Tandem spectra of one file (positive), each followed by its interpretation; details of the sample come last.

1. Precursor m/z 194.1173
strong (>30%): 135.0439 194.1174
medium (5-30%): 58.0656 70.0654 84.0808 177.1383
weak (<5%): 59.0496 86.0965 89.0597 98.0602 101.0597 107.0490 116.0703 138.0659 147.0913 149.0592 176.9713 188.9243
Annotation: The ion is C11H16NO2+. Possibly formed in the source. Estimated probability 0.97. RT = 1.0 min

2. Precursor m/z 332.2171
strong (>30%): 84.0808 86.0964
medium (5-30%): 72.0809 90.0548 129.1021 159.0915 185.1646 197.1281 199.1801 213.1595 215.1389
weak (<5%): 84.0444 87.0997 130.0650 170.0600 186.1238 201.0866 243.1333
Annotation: Ion C15H30N3O5+, likely [M+H]+ of C15H29N3O5; structure open. Estimated probability 0.98. RT = 0.6 min

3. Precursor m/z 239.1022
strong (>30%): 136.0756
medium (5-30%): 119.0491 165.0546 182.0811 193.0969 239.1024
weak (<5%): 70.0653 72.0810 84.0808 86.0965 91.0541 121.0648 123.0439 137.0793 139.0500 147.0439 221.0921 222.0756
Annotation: Level 2: Gly-Tyr | C11H14N2O4 | [M+H]+ | NCC(=O)NC(Cc1ccc(O)cc1)C(=O)O. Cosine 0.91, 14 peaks. RT = 0.4 min

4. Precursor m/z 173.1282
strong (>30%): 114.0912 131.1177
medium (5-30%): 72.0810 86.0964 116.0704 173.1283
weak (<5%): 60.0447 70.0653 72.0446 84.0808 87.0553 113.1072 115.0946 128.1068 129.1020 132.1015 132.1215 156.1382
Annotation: Neutral losses: C2H2O (ketene) to 131.1177. Level 2: N-(4-acetamidobutyl)acetamide | C8H16N2O2 | [M+H]+ | CC(=O)NCCCCNC(C)=O. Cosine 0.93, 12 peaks. RT = 0.4 min

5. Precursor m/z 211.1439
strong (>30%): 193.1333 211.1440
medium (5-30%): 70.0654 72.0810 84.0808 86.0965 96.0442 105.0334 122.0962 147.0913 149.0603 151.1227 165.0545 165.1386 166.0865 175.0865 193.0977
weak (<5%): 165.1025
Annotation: The ion is C11H19N2O2+. Estimated probability 0.99. RT = 1.3 min.
Possible structures for C11H18N2O2 [M+H]+ (probability): 4% 3-methyl-N-(2-oxoazepan-3-yl)but-2-enamide, CC(C)=CC(=O)NC1CCCCNC1=O; 4% 3-[[(Z)-4-oxopent-2-en-2-yl]amino]azepan-2-one, CC(=O)C=C(C)NC1CCCCNC1=O; 4% 2-methyl-N-(2-oxoazepan-3-yl)but-2-enamide, CC=C(C)C(=O)NC1CCCCNC1=O; 88% something else

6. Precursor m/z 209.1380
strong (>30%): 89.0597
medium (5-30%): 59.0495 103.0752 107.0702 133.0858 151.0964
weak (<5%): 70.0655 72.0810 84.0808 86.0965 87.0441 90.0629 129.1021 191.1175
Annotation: The ion is C9H21O5+. Estimated probability 1.00. RT = 0.8 min

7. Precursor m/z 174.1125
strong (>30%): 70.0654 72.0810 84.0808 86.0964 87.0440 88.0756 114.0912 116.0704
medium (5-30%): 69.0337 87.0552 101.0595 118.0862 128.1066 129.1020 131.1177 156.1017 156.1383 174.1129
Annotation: Ion C8H16NO3+, likely [M+H]+ of C8H15NO3; structure open. Estimated probability 0.92. RT = 0.5 min

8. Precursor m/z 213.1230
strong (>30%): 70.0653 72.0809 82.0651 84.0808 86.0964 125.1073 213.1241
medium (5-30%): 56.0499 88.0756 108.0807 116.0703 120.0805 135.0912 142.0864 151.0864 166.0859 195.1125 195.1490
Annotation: The ion is C10H17N2O3+. Estimated probability 0.99. RT = 0.7 min

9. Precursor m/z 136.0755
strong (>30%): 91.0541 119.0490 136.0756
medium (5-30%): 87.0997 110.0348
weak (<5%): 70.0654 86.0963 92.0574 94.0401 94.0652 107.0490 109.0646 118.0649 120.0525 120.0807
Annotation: The ion is C8H10NO+. Possibly formed in the source. Estimated probability 1.00. RT = 0.4 min

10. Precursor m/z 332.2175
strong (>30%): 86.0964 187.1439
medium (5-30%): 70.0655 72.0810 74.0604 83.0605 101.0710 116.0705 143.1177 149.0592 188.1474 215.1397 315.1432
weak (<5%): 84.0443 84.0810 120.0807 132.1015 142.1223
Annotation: Ion C15H30N3O5+, likely [M+H]+ of C15H29N3O5; structure open. Estimated probability 0.97. RT = 1.5 min.
Possible structures for C15H29N3O5 [M+H]+ (probability): 16% Thr-Leu-Val, CC(C)CC(NC(=O)C(N)C(C)O)C(=O)NC(C(=O)O)C(C)C; 11% Thr-Ile-Val, CCC(C)C(NC(=O)C(N)C(C)O)C(=O)NC(C(=O)O)C(C)C; 73% something else

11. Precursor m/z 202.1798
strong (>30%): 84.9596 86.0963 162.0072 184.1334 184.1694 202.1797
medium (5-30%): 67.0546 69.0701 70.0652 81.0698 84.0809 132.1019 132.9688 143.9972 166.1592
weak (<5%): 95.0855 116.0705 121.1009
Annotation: The ion is C11H24NO2+. Estimated probability 0.99. RT = 2.0 min

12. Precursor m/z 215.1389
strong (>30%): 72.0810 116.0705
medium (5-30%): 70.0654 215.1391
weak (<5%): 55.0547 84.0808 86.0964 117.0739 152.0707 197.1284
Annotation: Characteristic ions: 72.0810 valine immonium, 70.0654 pyrrolinium (proline/pyrrolidine immonium). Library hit: Valylproline; C10H18N2O3; [M+H]+; CC(C)C(N)C(=O)N1CCCC1C(=O)O. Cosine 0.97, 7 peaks. RT = 0.4 min

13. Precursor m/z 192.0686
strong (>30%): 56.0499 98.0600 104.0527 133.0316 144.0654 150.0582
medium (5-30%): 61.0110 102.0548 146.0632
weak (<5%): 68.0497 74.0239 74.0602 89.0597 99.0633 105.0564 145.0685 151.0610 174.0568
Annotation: Level 2: N-acetyl-dl-methionine | C7H13NO3S | [M+H]+ | CSCCC(N=C(C)O)C(=O)O The spectrum does not separate it from CCCC(=O)NC(CS)C(=O)O. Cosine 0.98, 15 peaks. RT = 0.8 min

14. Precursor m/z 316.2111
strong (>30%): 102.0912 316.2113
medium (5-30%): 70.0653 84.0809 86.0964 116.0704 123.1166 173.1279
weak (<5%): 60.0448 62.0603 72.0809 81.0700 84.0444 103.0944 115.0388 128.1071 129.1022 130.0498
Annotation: Fragment formulas: 123.1166 C9H15+, 116.0704 C5H10NO2+, 102.0912 C5H12NO+, 86.0964 C5H12N+. Ion C16H30NO5+, likely [M+H]+ of C16H29NO5; structure open. Estimated probability 0.96. RT = 2.0 min.
Possible structures for C16H29NO5 [M+H]+ (probability): 10% COC(=O)CCC(=O)OCCN1C(C)(C)CC(O)CC1(C)C; 4% CC1(C)CC(OC(=O)CCCC(=O)O)CC(C)(C)N1CCO (in silico); 4% COC(=O)CCC(=O)OC1CC(C)(C)N(CCO)C(C)(C)C1 (in silico); 82% something else

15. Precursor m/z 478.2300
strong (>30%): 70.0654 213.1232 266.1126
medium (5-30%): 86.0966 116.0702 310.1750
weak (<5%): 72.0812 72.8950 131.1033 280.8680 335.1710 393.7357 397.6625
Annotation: Ion C22H32N5O7+, likely [M+H]+ of C22H31N5O7; structure open. Estimated probability 0.97. RT = 1.4 min.
Possible structures for C22H31N5O7 [M+H]+ (probability): 20% O=C1CCC(C(=O)NCC(=O)N2CCCC2C(=O)N2CCCC2C(=O)N2CCCC2C(=O)O)N1 (in silico); 80% something else

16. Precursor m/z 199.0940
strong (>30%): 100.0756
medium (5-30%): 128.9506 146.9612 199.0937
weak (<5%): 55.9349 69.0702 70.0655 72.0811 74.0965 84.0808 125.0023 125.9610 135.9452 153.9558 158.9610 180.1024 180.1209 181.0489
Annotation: No annotation. RT = 0.7 min

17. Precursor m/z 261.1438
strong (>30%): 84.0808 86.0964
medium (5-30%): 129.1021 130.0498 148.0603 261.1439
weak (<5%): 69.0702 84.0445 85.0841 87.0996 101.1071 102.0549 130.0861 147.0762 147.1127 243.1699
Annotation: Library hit: Leu-Glu; C11H20N2O5; [M+H]+; CC(C)CC(N)C(=O)NC(CCC(=O)O)C(=O)O. A positional isomer or stereoisomer could give the same spectrum. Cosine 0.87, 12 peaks. RT = 0.4 min

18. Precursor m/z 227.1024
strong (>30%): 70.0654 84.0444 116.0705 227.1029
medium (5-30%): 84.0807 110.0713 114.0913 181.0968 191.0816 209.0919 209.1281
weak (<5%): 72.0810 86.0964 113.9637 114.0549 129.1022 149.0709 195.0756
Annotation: C10H14N2O4, [M+H]+: PyroGlu-Pro or an isomer (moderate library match). O=C1CCC(C(=O)N2CCCC2C(=O)O)N1. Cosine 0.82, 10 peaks. RT = 0.4 min

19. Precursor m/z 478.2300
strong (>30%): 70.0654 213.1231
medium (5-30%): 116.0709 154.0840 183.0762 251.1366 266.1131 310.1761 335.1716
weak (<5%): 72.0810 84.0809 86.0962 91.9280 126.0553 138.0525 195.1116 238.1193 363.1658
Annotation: Ion C22H32N5O7+, likely [M+H]+ of C22H31N5O7; structure open. Estimated probability 0.96. RT = 0.9 min.
Possible structures for C22H31N5O7 [M+H]+ (probability): 20% O=C1CCC(C(=O)NCC(=O)N2CCCC2C(=O)N2CCCC2C(=O)N2CCCC2C(=O)O)N1 (in silico); 80% something else

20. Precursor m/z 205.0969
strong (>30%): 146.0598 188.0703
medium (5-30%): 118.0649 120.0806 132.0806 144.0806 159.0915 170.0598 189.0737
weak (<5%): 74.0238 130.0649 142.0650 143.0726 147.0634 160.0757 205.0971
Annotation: Neutral losses: H3N (ammonia) to 188.0703. Putatively Tryptophan (C11H12N2O2, [M+H]+): NC(Cc1c[nH]c2ccccc12)C(=O)O The spectrum does not separate it from O=C(O)CNCc1c[nH]c2ccccc12. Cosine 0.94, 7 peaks. RT = 0.8 min

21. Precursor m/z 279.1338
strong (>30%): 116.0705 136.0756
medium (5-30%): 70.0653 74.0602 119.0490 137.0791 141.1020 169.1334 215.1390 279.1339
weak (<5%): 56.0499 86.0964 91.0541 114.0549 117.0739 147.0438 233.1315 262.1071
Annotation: Marker ions: 136.0756 tyrosine immonium, 70.0653 pyrrolinium (proline/pyrrolidine immonium). Level 2: tyrosyl-proline | C14H18N2O4 | [M+H]+ | NC(Cc1ccc(O)cc1)C(=O)N1CCCC1C(=O)O. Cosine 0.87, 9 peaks. RT = 0.6 min

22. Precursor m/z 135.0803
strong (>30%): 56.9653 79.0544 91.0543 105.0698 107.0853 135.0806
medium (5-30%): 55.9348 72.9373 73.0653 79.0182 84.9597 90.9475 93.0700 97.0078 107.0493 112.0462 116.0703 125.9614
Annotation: The ion is C9H11O+. Possibly formed in the source. Estimated probability 1.00. RT = 1.5 min

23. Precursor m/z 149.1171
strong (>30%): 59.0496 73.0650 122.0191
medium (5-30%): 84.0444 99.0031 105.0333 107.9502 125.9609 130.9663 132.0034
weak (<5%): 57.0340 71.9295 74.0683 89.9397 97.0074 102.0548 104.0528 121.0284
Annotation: Ion C7H17O3+, likely [M+H]+ of C7H16O3; structure open. Estimated probability 0.94. RT = 1.3 min

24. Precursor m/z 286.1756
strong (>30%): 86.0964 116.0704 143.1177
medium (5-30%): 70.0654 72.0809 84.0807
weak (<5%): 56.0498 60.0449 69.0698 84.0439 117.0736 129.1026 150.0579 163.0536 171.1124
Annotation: Fragment formulas: 143.1177 C7H15N2O+, 116.0704 C5H10NO2+, 86.0964 C5H12N+, 84.0807 C5H10N+, 72.0809 C4H10N+, 70.0654 C4H8N+. Ion C13H24N3O4+, likely [M+H]+ of C13H23N3O4; structure open. Estimated probability 0.98. RT = 1.8 min.
Possible structures for C13H23N3O4 [M+H]+ (probability): 50% Gly-Ile-Pro, CCC(C)C(NC(=O)CN)C(=O)N1CCCC1C(=O)O; 7% Gly-Leu-Pro, CC(C)CC(NC(=O)CN)C(=O)N1CCCC1C(=O)O; 43% something else

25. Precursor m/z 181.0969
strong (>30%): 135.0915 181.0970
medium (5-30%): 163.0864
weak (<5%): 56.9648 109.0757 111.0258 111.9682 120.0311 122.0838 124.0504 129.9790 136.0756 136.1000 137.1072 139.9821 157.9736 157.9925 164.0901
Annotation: Peaks explained: 163.0864 C9H11N2O+, 137.1072 C8H13N2+, 135.0915 C8H11N2+. The ion is C9H13N2O2+. Estimated probability 1.00. RT = 2.0 min

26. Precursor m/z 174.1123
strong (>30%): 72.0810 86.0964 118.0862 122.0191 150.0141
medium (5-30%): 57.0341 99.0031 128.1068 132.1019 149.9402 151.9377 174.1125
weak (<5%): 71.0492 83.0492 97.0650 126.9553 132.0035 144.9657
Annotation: Ion C8H16NO3+, likely [M+H]+ of C8H15NO3; structure open. Estimated probability 0.93. RT = 1.6 min

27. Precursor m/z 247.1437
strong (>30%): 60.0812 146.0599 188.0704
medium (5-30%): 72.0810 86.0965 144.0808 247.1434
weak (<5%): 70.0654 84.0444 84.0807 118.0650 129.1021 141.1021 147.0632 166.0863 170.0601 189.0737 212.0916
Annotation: [M+H]+ of Hypaphorine (C14H18N2O2); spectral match. C[N+](C)(C)C(Cc1c[nH]c2ccccc12)C(=O)[O-]. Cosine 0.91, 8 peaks. RT = 1.2 min

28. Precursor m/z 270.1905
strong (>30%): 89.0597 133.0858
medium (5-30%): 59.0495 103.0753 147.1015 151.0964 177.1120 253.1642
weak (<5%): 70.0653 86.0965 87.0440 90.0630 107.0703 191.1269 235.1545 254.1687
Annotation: Ion C11H28NO6+, likely [M+NH4]+ of C11H24O6; structure open. Estimated probability 0.99. RT = 1.7 min.
Possible structures for C11H24O6 [M+NH4]+ (probability): 10% CC(CO)OCCOCCOCCOCCO (in silico); 10% CC(O)COCCOCCOCCOCCO; 7% 2,5,8,11,14-Pentaoxahexadecan-16-ol, COCCOCCOCCOCCOCCO; 73% something else

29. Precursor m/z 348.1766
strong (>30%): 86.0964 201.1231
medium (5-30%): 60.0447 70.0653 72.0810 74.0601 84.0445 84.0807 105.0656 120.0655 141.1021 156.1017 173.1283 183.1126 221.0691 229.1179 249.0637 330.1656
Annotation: Peaks explained: 201.1231 C9H17N2O3+, 86.0964 C5H12N+. Ion C14H26N3O7+, likely [M+H]+ of C14H25N3O7; structure open. Class: Polypeptides. Estimated probability 0.97. RT = 0.5 min

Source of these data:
Source: Homo sapiens
Instrument: Q Exactive
Preparation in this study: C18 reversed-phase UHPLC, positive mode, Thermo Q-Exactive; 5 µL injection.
Sample: time: waking; method: C18 reversed-phase, positive mode, Q Exactive
Study: SEED - - part 1 Jan 2018
Tags: SEED, Human
